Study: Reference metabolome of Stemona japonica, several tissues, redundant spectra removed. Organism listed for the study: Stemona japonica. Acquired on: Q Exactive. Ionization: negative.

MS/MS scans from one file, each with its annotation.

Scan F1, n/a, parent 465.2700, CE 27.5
465.270 (100, C22H41O10- precursor), 447.259 (9, C22H39O9-), 427.291 (1), 352.104 (3), 303.218 (6, C16H31O5-), 285.207 (7, C16H29O4-), 265.144 (6), 191.056 (3, C7H11O6-), 190.051 (2), 165.056 (1, C9H9O3-), 161.046 (2, C6H9O5-), 159.030 (1, C6H7O5-), 146.061 (12), 143.108 (2, C8H15O2-), 130.087 (1), 129.093 (1, C7H13O2-), 127.040 (1, C6H7O3-), 119.035 (1, C4H7O4-), 113.097 (1, C7H13O-), 113.024 (6, C5H5O3-), 101.024 (14, C4H5O3-), 99.009 (1, C4H3O3-), 95.014 (1, C5H3O2-), 89.025 (3, C3H5O3-), 87.009 (1, C3H3O3-), 86.001 (1), 85.030 (9, C4H5O2-), 83.014 (4, C4H3O2-), 73.029 (6, C3H5O2-), 71.014 (15, C3H3O2-), 61.988 (4), 59.014 (20, C2H3O2-), 58.006 (1), 57.035 (2, C3H5O-), 55.019 (2, C3H3O-)
Result: The ion is C22H41O10-. Estimated probability 1.00.

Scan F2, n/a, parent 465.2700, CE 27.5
465.270 (100, C22H41O10- precursor), 447.259 (9, C22H39O9-), 427.291 (1), 352.104 (3), 303.218 (6, C16H31O5-), 285.207 (7, C16H29O4-), 265.144 (6), 191.056 (3, C7H11O6-), 190.051 (2), 165.056 (1, C9H9O3-), 161.046 (2, C6H9O5-), 159.030 (1, C6H7O5-), 146.061 (12), 143.108 (2, C8H15O2-), 130.087 (1), 129.093 (1, C7H13O2-), 127.040 (1, C6H7O3-), 119.035 (1, C4H7O4-), 113.097 (1, C7H13O-), 113.024 (6, C5H5O3-), 101.024 (14, C4H5O3-), 99.009 (1, C4H3O3-), 95.014 (1, C5H3O2-), 89.025 (3, C3H5O3-), 87.009 (1, C3H3O3-), 86.001 (1), 85.030 (9, C4H5O2-), 83.014 (4, C4H3O2-), 73.029 (6, C3H5O2-), 71.014 (15, C3H3O2-), 61.988 (4), 59.014 (20, C2H3O2-), 58.006 (1), 57.035 (2, C3H5O-), 55.019 (2, C3H3O-)
Result: The ion is C22H41O10-. Estimated probability 1.00.

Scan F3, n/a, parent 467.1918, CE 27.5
449.144 (5), 191.108 (100, C12H15O2-), 173.045 (6, C7H9O5-), 113.024 (7, C5H5O3-), 93.035 (10, C6H5O-)
Result: The ion is C23H31O10-. Estimated probability 0.91.

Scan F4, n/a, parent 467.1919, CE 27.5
467.192 (82, C23H31O10- precursor), 305.140 (8, C17H21O5-), 288.132 (4), 287.129 (100, C17H19O4-), 272.105 (10), 269.118 (11, C17H17O3-), 227.108 (5, C15H15O2-), 181.087 (17, C10H13O3-), 167.071 (11, C9H11O3-), 166.063 (74, C9H10O3-•), 165.056 (21, C9H9O3-), 163.076 (27, C10H11O2-), 152.048 (4), 149.061 (6, C9H9O2-), 139.076 (7, C8H11O2-), 137.061 (7, C8H9O2-), 135.082 (4, C9H11O-), 125.061 (4, C7H9O2-), 121.066 (13, C8H9O-), 119.050 (5, C8H7O-), 101.024 (4, C4H5O3-), 93.034 (4, C6H5O-), 89.024 (5, C3H5O3-), 71.014 (7, C3H3O2-), 59.014 (13, C2H3O2-)
Result: Likely formula C23H32O10 ([M-H]-, ion C23H31O10-). Estimated probability 0.98.

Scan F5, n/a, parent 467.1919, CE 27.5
467.192 (100, C23H31O10- precursor), 423.203 (5, C22H31O8-), 363.180 (6), 349.165 (8, C19H25O6-), 333.171 (21, C19H25O5-), 321.171 (15, C18H25O5-), 307.191 (8, C18H27O4-), 305.176 (32, C18H25O4-), 293.176 (26, C17H25O4-), 277.181 (15, C17H25O3-), 265.180 (3, C16H25O3-), 261.186 (4, C17H25O2-), 233.191 (3, C16H25O-), 231.175 (4, C16H23O-), 203.181 (4, C15H23-), 150.032 (5, C8H6O3-•), 136.016 (9, C7H4O3-•), 135.030 (21, C4H7O5-), 75.009 (19, C2H3O3-)
Result: Likely formula C23H32O10 ([M-H]-, ion C23H31O10-). Estimated probability 0.75.

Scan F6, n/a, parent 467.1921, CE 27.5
306.143 (4), 305.139 (100, C17H21O5-), 287.129 (5, C17H19O4-), 269.118 (16, C17H17O3-), 251.108 (10, C17H15O2-), 233.118 (4, C14H17O3-), 231.103 (8, C14H15O3-), 227.108 (11, C15H15O2-), 215.108 (8, C14H15O2-), 213.092 (8, C14H13O2-), 209.097 (7, C15H13O-), 187.113 (5, C13H15O-), 163.076 (13, C10H11O2-), 139.076 (4, C8H11O2-), 135.082 (5, C9H11O-), 125.061 (7, C7H9O2-), 121.066 (17, C8H9O-), 119.050 (6, C8H7O-), 107.050 (9, C7H7O-), 99.045 (4, C5H7O2-), 93.035 (4, C6H5O-), 61.988 (8), 59.014 (4, C2H3O2-)
Result: Likely formula C23H32O10 ([M-H]-, ion C23H31O10-). Estimated probability 0.84.

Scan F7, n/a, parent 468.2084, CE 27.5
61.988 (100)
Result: Precursor ion composition C19H34NO12-; no structure assigned.

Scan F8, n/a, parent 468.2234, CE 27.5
468.223 (100, C23H34NO9- precursor), 450.213 (9, C23H32NO8-), 437.201 (5), 436.197 (82, C22H30NO8-), 409.045 (5), 390.192 (3, C21H28NO6-), 374.198 (4, C21H28NO5-), 364.176 (11, C19H26NO6-), 350.160 (21, C18H24NO6-), 165.055 (3, C9H9O3-), 153.092 (4, C9H13O2-), 150.032 (3), 139.040 (7, C7H7O3-), 127.040 (20, C6H7O3-), 125.025 (4, C6H5O3-), 123.082 (4, C8H11O-), 121.030 (4, C7H5O2-), 113.024 (14, C5H5O3-), 112.017 (12, C5H4O3-•), 96.960 (9), 87.008 (6, C3H3O3-), 85.029 (7, C4H5O2-), 61.988 (6), 57.034 (26, C3H5O-), 55.019 (4, C3H3O-)
Result: Likely formula C23H35NO9 ([M-H]-, ion C23H34NO9-). Estimated probability 0.84.
